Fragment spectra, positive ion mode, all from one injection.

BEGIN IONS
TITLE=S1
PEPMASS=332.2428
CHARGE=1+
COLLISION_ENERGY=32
60.0811 8 C3H10N+
69.0701 4 C5H9+
79.0547 3 C6H7+
81.0703 3
85.0285 82 C4H5O2+
103.0400 3 C4H7O3+
107.0499 3
135.1176 4 C10H15+
144.1029 4 C7H14NO2+
145.0485 11
153.1274 6 C10H17O+
255.1598 6 C14H23O4+ (C3H11NO lost)
273.1709 5
286.1895 3
296.1739 5
314.1800 7
315.1985 4
332.2462 100 C17H34NO5+ precursor
END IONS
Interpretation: [M+H]+ of CAR 10:0;O, C17H33NO5 (rule-based lipid annotation). Retention 10.1 min.

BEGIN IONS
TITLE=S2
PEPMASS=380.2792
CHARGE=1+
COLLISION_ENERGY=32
91.0542 1
105.0698 1
107.0730 1
120.0810 1
134.0954 1
151.0994 3
152.1069 3 C9H14NO+
202.1228 1
262.1799 5 C16H24NO2+
266.1770 1
280.1906 45 C16H26NO3+
316.2272 4 C20H30NO2+ (C2H8O2 lost)
334.2388 3 C20H32NO3+ (C2H6O lost)
362.2474 3
380.2797 100 C22H38NO4+ precursor
END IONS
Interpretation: Composition C22H38NO4+; not identified further. Retention 10.1 min.

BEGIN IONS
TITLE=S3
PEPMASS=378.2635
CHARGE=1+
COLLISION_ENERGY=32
107.0729 7 C7H9N+•
108.0811 2 C7H10N+
114.0547 1 C5H8NO2+
120.0808 1 C8H10N+
125.0841 1
132.0816 1
136.0757 1
137.0837 1
138.0914 8 C8H12NO+
150.0912 6 C9H12NO+
151.0993 19 C9H13NO+•
152.1072 6 C9H14NO+
176.1071 1 C11H14NO+
252.1960 2 C15H26NO2+
264.1580 1
278.1751 29 C16H24NO3+
360.2534 3 C22H34NO3+ (H2O lost)
378.2642 100 C22H36NO4+ precursor
END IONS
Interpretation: Composition C22H36NO4+; not identified further. Retention 10.1 min.

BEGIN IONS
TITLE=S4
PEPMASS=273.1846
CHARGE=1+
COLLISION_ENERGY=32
95.0858 5 C7H11+
113.0961 6 C7H13O+
117.0699 5 C9H9+
129.0700 12 C10H9+
131.0856 8 C10H11+
143.0857 7 C11H11+
145.1014 11 C11H13+
155.0855 23 C12H11+
157.1009 9 C12H13+
171.1164 15 C13H15+
181.1013 6
183.1169 13 C14H15+ (C4H10O2 lost)
199.1120 7 C14H15O+ (C4H10O lost)
211.1486 8 C16H19+ (C2H6O2 lost)
237.1634 8 C18H21+ (2 H2O lost)
255.1737 20 C18H23O+ (H2O lost)
258.9015 5
273.1844 100 C18H25O2+ precursor
END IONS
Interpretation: Composition C18H25O2+; not identified further. Retention 10.1 min.

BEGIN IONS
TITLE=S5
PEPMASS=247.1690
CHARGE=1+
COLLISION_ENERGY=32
73.9607 2
91.0541 3 C7H7+
105.0705 3 C8H9+
117.0705 13 C9H9+
119.0858 3 C9H11+
131.0857 19 C10H11+
145.1015 12 C11H13+
147.1163 2 C11H15+
159.0798 3 C11H11O+ (C5H12O lost)
173.0972 5 C12H13O+ (C4H10O lost)
177.0919 7 C11H13O2+ (C5H10 lost)
185.1333 4 C14H17+ (C2H6O2 lost)
187.1483 40 C14H19+ (C2H4O2 lost)
191.1072 8 C12H15O2+ (C4H8 lost)
201.1630 5 C15H21+ (CH2O2 lost)
222.1207 2
229.1590 7 C16H21O+ (H2O lost)
247.1694 100 C16H23O2+ precursor
END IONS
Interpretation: Composition C16H23O2+; not identified further. Retention 10.1 min.

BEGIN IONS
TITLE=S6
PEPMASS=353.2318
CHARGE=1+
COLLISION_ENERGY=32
81.0700 88 C6H9+
95.0858 36 C7H11+
99.0803 100 C6H11O+
131.0858 25 C10H11+
145.1012 22 C11H13+
157.1011 21 C12H13+
159.1169 18 C12H15+
171.1176 26 C13H15+
183.1152 22
187.1127 26 C13H15O+
205.1213 21
245.1506 21
255.1760 22
273.1837 55
281.1911 34 C20H25O+ (H8O4 lost)
299.2000 91 C20H27O2+ (3 H2O lost)
317.2113 71 C20H29O3+ (2 H2O lost)
335.2235 28
END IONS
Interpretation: Composition C20H33O5+; not identified further. Retention 10.1 min.

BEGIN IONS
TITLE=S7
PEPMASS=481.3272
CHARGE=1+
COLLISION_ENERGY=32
81.0698 4
84.0809 31 C5H10N+
86.0963 4
94.0414 4
112.1120 6 C7H14N+
119.0864 3
128.0711 5 C6H10NO2+
140.0709 21 C7H10NO2+
147.1159 4
155.1180 4 C8H15N2O+
156.1015 4
181.0966 5 C9H13N2O2+
263.1999 4 C17H27O2+
419.3267 7 C25H43N2O3+ (CH2O3 lost)
445.3104 8
446.2897 16 C26H40NO5+ (H2O + NH3 lost)
463.3169 100 C26H43N2O5+ (H2O lost)
481.3300 5 C26H45N2O6+ precursor
END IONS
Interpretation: Composition C26H45N2O6+; not identified further. Retention 10.1 min.

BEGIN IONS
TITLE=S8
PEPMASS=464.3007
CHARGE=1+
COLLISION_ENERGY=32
81.0699 11 C6H9+
99.0804 5 C6H11O+
106.0648 2 C7H8N+
107.0727 2
119.0728 8 C8H9N+•
132.0806 3 C9H10N+
146.0964 2 C10H12N+
165.0783 9 C9H11NO2+•
174.1264 1
176.1427 3 C12H18N+
220.1361 1
221.1413 4
222.1484 4 C13H20NO2+
233.1409 5 C14H19NO2+•
302.2106 7 C19H28NO2+
348.2167 39 C20H30NO4+
446.3119 3
464.3000 100 C26H42NO6+ precursor
END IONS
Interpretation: Composition C26H42NO6+; not identified further. Retention 10.1 min.

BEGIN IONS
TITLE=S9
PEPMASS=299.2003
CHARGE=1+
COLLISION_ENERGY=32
81.0698 4 C6H9+
93.0697 4 C7H9+
105.0699 5 C8H9+
129.0700 6 C10H9+
131.0858 5 C10H11+
143.0856 8 C11H11+
145.1012 6 C11H13+
157.1012 8 C12H13+
159.1168 5 C12H15+
169.1013 5 C13H13+
171.1167 12 C13H15+
183.1167 7 C14H15+
185.1327 7 C14H17+
197.1329 4 C15H17+
201.1274 7 C14H17O+ (C6H10O lost)
263.1786 5 C20H23+ (2 H2O lost)
281.1905 15 C20H25O+ (H2O lost)
299.2007 100 C20H27O2+ precursor
END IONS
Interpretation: Composition C20H27O2+; not identified further. Retention 10.2 min.

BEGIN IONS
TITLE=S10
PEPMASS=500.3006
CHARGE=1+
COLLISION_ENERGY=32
81.0700 9 C6H9+
91.0542 4 C7H7+
93.0699 4 C7H9+
105.0700 4 C8H9+
120.0809 8 C8H10N+
121.1015 5 C9H13+
135.1170 4 C10H15+
172.0757 18 C11H10NO+
192.1021 4 C11H14NO2+
218.0813 23 C12H12NO3+
263.2005 6 C17H27O2+
338.2109 7 C22H28NO2+
384.2166 15 C23H30NO4+
418.2723 4 C25H38O5+•
436.2847 9 C28H38NO3+ (CH2O2 + H2O lost)
454.2960 7 C28H40NO4+ (CH2O2 lost)
482.2906 15 C29H40NO5+ (H2O lost)
500.3007 100 C29H42NO6+ precursor
END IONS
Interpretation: Composition C29H42NO6+; not identified further. Retention 10.2 min.

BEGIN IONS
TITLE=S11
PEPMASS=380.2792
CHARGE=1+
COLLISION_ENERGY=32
81.0701 1
95.0622 1
105.0700 1
107.0729 1
151.0985 2
152.1067 2 C9H14NO+
262.1806 4 C16H24NO2+
266.1755 1
280.1177 1
280.1906 46 C16H26NO3+
362.2717 2
380.2800 100 C22H38NO4+ precursor
END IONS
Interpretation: Composition C22H38NO4+; not identified further. Retention 10.2 min.

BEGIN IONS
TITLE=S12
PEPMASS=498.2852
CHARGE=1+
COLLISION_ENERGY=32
81.0698 8 C6H9+
99.0805 3 C6H11O+
106.0648 2 C7H8N+
107.0723 5 C7H9N+•
118.0654 2 C8H8N+
120.0809 2 C8H10N+
132.0799 2 C9H10N+
164.0715 5 C9H10NO2+
210.1276 8 C15H16N+
233.1409 4 C14H19NO2+•
255.1251 5 C16H17NO2+•
256.1320 4
336.1966 6 C22H26NO2+
382.2013 31 C23H28NO4+
400.2120 2 C23H30NO5+ (C6H10O lost)
452.2692 2
480.2773 5
498.2852 100 C29H40NO6+ precursor
END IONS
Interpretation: Composition C29H40NO6+; not identified further. Retention 10.2 min.

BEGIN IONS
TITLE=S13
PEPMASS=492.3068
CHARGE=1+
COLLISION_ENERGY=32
67.0543 5 C5H7+
81.0699 5 C6H9+
93.0699 5 C7H9+
95.0616 3
95.0856 5 C7H11+
107.0860 3
110.0713 17 C5H8N3+
121.1005 3
136.0874 11 C7H10N3+
156.0769 16 C6H10N3O2+
182.0920 7 C8H12N3O2+
277.2151 7
428.2896 37 C25H38N3O3+ (CH2O2 + H2O lost)
430.3035 5
446.2996 3
447.3235 9
474.2966 100 C26H40N3O5+ (H2O lost)
492.3093 83 C26H42N3O6+ precursor
END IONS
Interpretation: Composition C26H42N3O6+; not identified further. Retention 10.2 min.

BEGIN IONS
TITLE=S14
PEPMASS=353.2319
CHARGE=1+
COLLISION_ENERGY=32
79.0546 20 C6H7+
81.0700 41 C6H9+
93.0700 37 C7H9+
95.0856 47 C7H11+
105.0699 27 C8H9+
107.0858 29 C8H11+
119.0862 23
121.1012 74 C9H13+
131.0850 24 C10H11+
145.1010 37 C11H13+
147.1171 28 C11H15+
159.1175 28 C12H15+
171.1173 21 C13H15+
263.2014 44
273.1851 41 C18H25O2+ (C2H8O3 lost)
281.1868 23
299.2007 100 C20H27O2+ (3 H2O lost)
317.2113 62 C20H29O3+ (2 H2O lost)
END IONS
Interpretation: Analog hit: 16,16-dimethyl Prostaglandin E1 | CCCCC(C)(C)C(O)C=CC1C(O)CC(=O)C1CCCCCCC(=O)O | [M+H]+ | delta -30.0470 | -C2H6. Likely C20H32O5, observed as [M+H]+. Treat the relationship as a lead only. Retention 10.2 min.

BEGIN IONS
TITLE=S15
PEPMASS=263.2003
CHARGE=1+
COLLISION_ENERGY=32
67.0545 6 C5H7+
79.0542 13 C6H7+
81.0700 11 C6H9+
93.0699 22 C7H9+
95.0856 13 C7H11+
105.0698 5 C8H9+
107.0856 19 C8H11+
109.1012 8 C8H13+
119.0856 8 C9H11+
121.1012 22 C9H13+
133.1009 9 C10H13+
135.1169 33 C10H15+
147.1172 9 C11H15+
149.1329 15 C11H17+
161.1331 6 C12H17+
173.1328 8 C13H17+ (C4H10O2 lost)
245.1908 8 C17H25O+ (H2O lost)
263.2009 100 C17H27O2+ precursor
END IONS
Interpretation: Composition C17H27O2+; not identified further. Retention 10.2 min.

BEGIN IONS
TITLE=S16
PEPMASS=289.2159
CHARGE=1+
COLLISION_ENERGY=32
81.0699 7 C6H9+
91.0544 6 C7H7+
93.0699 8 C7H9+
95.0854 8 C7H11+
105.0698 11 C8H9+
107.0853 7 C8H11+
119.0856 14 C9H11+
121.1016 6 C9H13+
131.0857 6 C10H11+
133.1014 13 C10H13+
135.1171 5 C10H15+
145.1012 7 C11H13+
147.1169 11 C11H15+
159.1167 8 C12H15+
161.1321 13 C12H17+
173.1318 8 C13H17+
271.2137 6
289.2169 100 C19H29O2+ precursor
END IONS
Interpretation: Composition C19H29O2+; not identified further. Retention 10.2 min.

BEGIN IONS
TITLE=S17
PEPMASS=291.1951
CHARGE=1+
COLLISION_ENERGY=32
93.0697 8 C7H9+
95.0856 6 C7H11+
107.0859 6 C8H11+
119.0851 7 C9H11+
121.1012 6 C9H13+
131.0852 7 C10H11+
133.1019 6 C10H13+
145.1010 12 C11H13+
157.1018 8 C12H13+
159.1169 8 C12H15+
161.0965 10 C11H13O+
175.1119 25 C12H15O+
218.8678 10
237.1642 6 C18H21+ (3 H2O lost)
245.1895 15 C17H25O+ (CH2O2 lost)
255.1736 13 C18H23O+ (2 H2O lost)
273.1849 100 C18H25O2+ (H2O lost)
291.1961 32 C18H27O3+ precursor
END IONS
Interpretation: Composition C18H27O3+; not identified further. Retention 10.2 min.
Chance of each structure for C18H26O3 [M+H]+: CCC=CC=C1C(=O)C=CC1CCCCCCCC(=O)O (0.22); CCC1C=CC(=O)C1=CC=CCCCCCCCC(=O)O (0.04); something else (0.74)

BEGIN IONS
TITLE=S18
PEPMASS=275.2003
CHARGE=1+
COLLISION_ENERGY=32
67.0544 4 C5H7+
81.0698 6 C6H9+
91.0542 10 C7H7+
93.0698 5 C7H9+
95.0857 7 C7H11+
105.0701 19 C8H9+
119.0856 27 C9H11+
131.0858 5 C10H11+
133.1013 14 C10H13+
145.1008 9 C11H13+
147.1169 20 C11H15+
157.1019 4 C12H13+
159.1169 13 C12H15+
161.1329 9 C12H17+
173.1317 5 C13H17+
239.1805 4 C18H23+ (2 H2O lost)
257.1959 5
275.2011 100 C18H27O2+ precursor
END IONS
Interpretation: Composition C18H27O2+; not identified further. Likely class: Fatty Acyls. Retention 10.2 min.

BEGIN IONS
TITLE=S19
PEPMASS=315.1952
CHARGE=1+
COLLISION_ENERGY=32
81.0701 6 C6H9+
93.0698 6 C7H9+
131.0855 7 C10H11+
143.0859 7 C11H11+
157.1014 6 C12H13+
159.1146 6
169.1004 6 C13H13+
171.1170 6 C13H15+
173.0967 6 C12H13O+
185.0974 11
199.1109 8
201.1276 7 C14H17O+
213.1272 10 C15H17O+
231.1378 11 C15H19O2+ (C5H8O lost)
261.1641 6 C20H21+ (3 H2O lost)
279.1753 11 C20H23O+ (2 H2O lost)
297.1844 37 C20H25O2+ (H2O lost)
315.1959 100 C20H27O3+ precursor
END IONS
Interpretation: Composition C20H27O3+; not identified further. Retention 10.2 min.

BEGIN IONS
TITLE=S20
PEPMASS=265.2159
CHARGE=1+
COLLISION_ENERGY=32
67.0543 50 C5H7+
81.0699 61 C6H9+
83.0855 8 C6H11+
84.9602 8
93.0698 15 C7H9+
95.0854 89 C7H11+
107.0858 11 C8H11+
109.1012 79 C8H13+
121.1015 14 C9H13+
123.1165 32 C9H15+
135.1175 12 C10H15+
137.1331 11 C10H17+
149.1326 11 C11H17+
156.0767 12
202.9849 12
220.9975 12
229.1941 9
265.2149 100 C17H29O2+ precursor
END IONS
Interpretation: Composition C17H29O2+; not identified further. Retention 10.2 min.

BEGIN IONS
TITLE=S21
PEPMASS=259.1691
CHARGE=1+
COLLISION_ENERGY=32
84.9599 7
91.0539 9 C7H7+
105.0707 9 C8H9+
117.0698 14 C9H9+
119.0859 8 C9H11+
131.0861 25 C10H11+
143.0863 15 C11H11+
145.1010 14 C11H13+
157.1016 8 C12H13+
161.0958 11 C11H13O+ (C6H10O lost)
212.9472 10
213.1651 7
213.9601 7
218.8699 9
223.1492 8 C17H19+ (2 H2O lost)
241.1596 16 C17H21O+ (H2O lost)
245.0470 14
259.1694 100 C17H23O2+ precursor
END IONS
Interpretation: Composition C17H23O2+; not identified further. Retention 10.2 min.

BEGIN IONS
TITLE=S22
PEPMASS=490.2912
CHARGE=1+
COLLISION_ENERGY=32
82.0525 13
95.0604 30 C5H7N2+
110.0713 76 C5H8N3+
112.0868 5 C5H10N3+
122.0713 34 C6H8N3+
136.0862 5 C7H10N3+
137.0950 7
138.1027 44 C7H12N3+
156.0769 100 C6H10N3O2+
164.0822 18 C8H10N3O+
182.0917 6 C8H12N3O2+
299.2008 4 C20H27O2+
301.2161 9 C20H29O2+
317.2100 4
410.2794 16 C25H36N3O2+ (CH4O4 lost)
428.2908 70 C25H38N3O3+ (CH2O3 lost)
472.2805 64 C26H38N3O5+ (H2O lost)
490.2919 65 C26H40N3O6+ precursor
END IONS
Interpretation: Composition C26H40N3O6+; not identified further. Retention 10.2 min.

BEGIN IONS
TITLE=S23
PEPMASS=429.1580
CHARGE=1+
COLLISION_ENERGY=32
81.0700 21 C6H9+
84.0806 25 C5H10N+
95.0604 50 C5H7N2+
110.0714 35 C5H8N3+
112.0865 19 C5H10N3+
122.0714 100 C6H8N3+
138.1032 90
164.0818 54 C8H10N3O+
176.9849 22
301.2099 25
341.1422 19
353.1090 29 C18H13F2N5O+•
397.1469 74
409.1294 25
410.2815 24
411.1494 69 C19H17F2N8O+ (H2O lost)
411.2750 28
415.1536 23
END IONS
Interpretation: Level 4: C19H18F2N8O2 | [M+H]+. Retention 10.2 min.

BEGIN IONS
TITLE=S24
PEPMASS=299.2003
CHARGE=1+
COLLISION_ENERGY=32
81.0700 5 C6H9+
93.0698 5 C7H9+
117.0702 4 C9H9+
129.0702 7 C10H9+
131.0855 6 C10H11+
143.0858 9 C11H11+
145.1014 7 C11H13+
157.1013 9 C12H13+
159.1167 6 C12H15+
169.1016 5 C13H13+
171.1167 11 C13H15+
183.1167 8 C14H15+
185.1326 7 C14H17+
197.1322 4 C15H17+
201.1275 12 C14H17O+ (C6H10O lost)
271.2088 5
281.1893 14 C20H25O+ (H2O lost)
299.2005 100 C20H27O2+ precursor
END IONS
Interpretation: Composition C20H27O2+; not identified further. Retention 10.2 min.

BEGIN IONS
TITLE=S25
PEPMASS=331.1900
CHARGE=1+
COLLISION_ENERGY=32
81.0701 17 C6H9+
117.0704 13 C9H9+
131.0860 12 C10H11+
159.0809 25 C11H11O+
159.1161 14 C12H15+
169.1022 12 C13H13+
171.0809 15 C12H11O+
173.0968 17 C12H13O+
187.1115 13 C13H15O+
199.1115 14 C14H15O+
201.1288 16
211.1127 13 C15H15O+
217.1234 13 C14H17O2+
229.1232 15 C15H17O2+
277.1588 12 C20H21O+ (3 H2O lost)
295.1700 33 C20H23O2+ (2 H2O lost)
299.2000 35
313.1790 100 C20H25O3+ (H2O lost)
END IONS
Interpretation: Composition C20H27O4+; not identified further. Retention 10.2 min.

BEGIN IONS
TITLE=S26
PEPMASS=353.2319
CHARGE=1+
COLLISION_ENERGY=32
79.0539 22 C6H7+
81.0700 43 C6H9+
93.0700 33 C7H9+
95.0859 30 C7H11+
107.0853 27 C8H11+
121.1011 62 C9H13+
133.1012 25 C10H13+
145.1009 27 C11H13+
147.1165 28 C11H15+
157.1011 20 C12H13+
159.1169 22 C12H15+
173.1313 20
263.1996 45
273.1826 35
289.2147 22
299.2000 100 C20H27O2+ (3 H2O lost)
317.2104 68 C20H29O3+ (2 H2O lost)
335.2191 24
END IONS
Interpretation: Level 3: related to the [M+H]+ ion of 16,16-dimethyl Prostaglandin E1, CCCCC(C)(C)C(O)C=CC1C(O)CC(=O)C1CCCCCCC(=O)O, with -C2H6 (-30.0470 Da). Formula C20H32O5, [M+H]+. The link is tentative. Retention 10.3 min.

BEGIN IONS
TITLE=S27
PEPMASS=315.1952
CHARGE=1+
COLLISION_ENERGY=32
81.0701 5 C6H9+
129.0701 5 C10H9+
131.0857 6 C10H11+
133.0652 5 C9H9O+
155.0856 6 C12H11+
157.1011 6 C12H13+
159.1169 7 C12H15+
171.1169 6 C13H15+
173.0963 5 C12H13O+
181.1011 6 C14H13+
185.0962 7 C13H13O+
199.1127 6 C14H15O+
201.1278 7 C14H17O+
213.1280 7 C15H17O+
231.1382 11 C15H19O2+ (C5H8O lost)
279.1744 8 C20H23O+ (2 H2O lost)
297.1849 21 C20H25O2+ (H2O lost)
315.1957 100 C20H27O3+ precursor
END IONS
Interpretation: Composition C20H27O3+; not identified further. Retention 10.3 min.

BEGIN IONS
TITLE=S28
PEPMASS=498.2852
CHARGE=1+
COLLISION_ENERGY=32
81.0699 11 C6H9+
99.0805 4 C6H11O+
105.0700 2 C8H9+
106.0650 3 C7H8N+
107.0728 6 C7H9N+•
118.0649 3 C8H8N+
120.0812 2 C8H10N+
132.0807 3 C9H10N+
164.0706 6 C9H10NO2+
210.1277 9 C15H16N+
233.1417 4
254.1161 2
255.1252 7 C16H17NO2+•
256.1332 5 C16H18NO2+
336.1959 7 C22H26NO2+
382.2011 40 C23H28NO4+
480.2750 5 C29H38NO5+ (H2O lost)
498.2853 100 C29H40NO6+ precursor
END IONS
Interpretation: Composition C29H40NO6+; not identified further. Retention 10.3 min.

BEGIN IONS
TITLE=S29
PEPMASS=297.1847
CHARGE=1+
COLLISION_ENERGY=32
81.0699 4 C6H9+
129.0700 4 C10H9+
131.0856 5 C10H11+
145.1013 4 C11H13+
155.0856 4 C12H11+
169.1009 5 C13H13+
181.1007 4 C14H13+
183.1168 5 C14H15+
185.0958 9 C13H13O+
195.1177 7 C15H15+
199.1125 5 C14H15O+ (C6H10O lost)
201.1271 6 C14H17O+ (C6H8O lost)
211.1119 4 C15H15O+ (C5H10O lost)
213.1273 21 C15H17O+ (C5H8O lost)
223.1099 4
261.1635 7 C20H21+ (2 H2O lost)
279.1741 21 C20H23O+ (H2O lost)
297.1845 100 C20H25O2+ precursor
END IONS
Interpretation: Composition C20H25O2+; not identified further. Retention 10.3 min.

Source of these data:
Species: Homo sapiens
MS platform: Thermo Q Exactive HF-X Orbitrap
This injection: birth outcome: Live birth; material: seminal plasma; clinical group: normal semen quality; seminal quality: NSQ; chromatography: Reversed phase; Acquity UPLC HSS T3 C18 (100 x 2.1mm, 1.8um)
Project: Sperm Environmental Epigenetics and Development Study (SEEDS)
